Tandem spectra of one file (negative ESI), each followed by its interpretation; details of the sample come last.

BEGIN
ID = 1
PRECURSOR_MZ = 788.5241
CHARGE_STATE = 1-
• 59.013 — 16 "C2H3O2-"
• 61.987 — 9
• 78.958 — 40 "O3P-"
• 79.956 — 5
• 80.964 — 13
• 96.959 — 12
• 140.010 — 20 "C2H7NO4P-"
• 152.995 — 4
• 196.038 — 13
• 227.199 — 5 "C14H27O2-"
• 251.201 — 4
• 253.217 — 36
• 254.220 — 5
• 279.232 — 15 "C18H31O2-"
• 281.211 — 4
• 281.246 — 100 "C18H33O2-"
• 282.250 — 13
• 283.237 — 15
• 301.005 — 7
• 327.231 — 23 "C22H31O2-"
• 328.238 — 3
• 329.249 — 6
END
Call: Head-group and chain ions give phosphatidylethanolamine: PE 18:1_22:6, C45H76NO8P, [M-H]-.

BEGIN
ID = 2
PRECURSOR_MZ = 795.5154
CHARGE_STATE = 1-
• 59.013 — 9 "C2H3O2-"
• 61.987 — 8
• 78.958 — 52 "O3P-"
• 91.021 — 11
• 96.959 — 9
• 140.011 — 8
• 149.007 — 7
• 152.995 — 19
• 165.038 — 15
• 196.038 — 5
• 223.026 — 16
• 255.232 — 11 "C16H31O2-"
• 259.240 — 7 "C19H31-"
• 279.233 — 17
• 280.236 — 7
• 281.247 — 100 "C18H33O2-"
• 282.252 — 9
• 283.262 — 7 "C18H35O2-"
• 301.011 — 9
• 303.232 — 47 "C20H31O2-"
• 304.232 — 6
• 305.249 — 8
END
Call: Head-group and chain ions give phosphatidylglycerol (or its isomer BMP): PG 18:1_20:4, C44H77O10P, [M-H]-.

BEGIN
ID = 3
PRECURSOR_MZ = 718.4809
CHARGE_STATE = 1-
• 59.013 — 39 "C2H3O2-"
• 61.987 — 44
• 71.013 — 8 "C3H3O2-"
• 78.958 — 100 "O3P-"
• 79.956 — 10
• 80.964 — 8
• 96.959 — 16
• 131.125 — 6
• 140.011 — 14 "C2H7NO4P-"
• 152.995 — 18
• 209.117 — 10 "C12H17O3-"
• 253.217 — 15
• 255.232 — 17 "C16H31O2-"
• 257.227 — 9 "C19H29-"
• 281.246 — 21 "C18H33O2-"
• 283.267 — 9
• 301.005 — 20
• 301.039 — 10
• 301.213 — 13
• 330.774 — 8
END
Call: The ion is C41H69NO7P-. This ion alone may not settle the call.

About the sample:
Source given for the study: Rattus norvegicus
MS platform: Thermo Q Exactive HF-X Orbitrap
Run details: method: negative ion mode, reversed phase HSS T3; chromatography: Reversed phase; ACQUITY UPLC HSS T3 (100 x 2.1mm,1.8um); material: Rat H9C2 cell line
Study: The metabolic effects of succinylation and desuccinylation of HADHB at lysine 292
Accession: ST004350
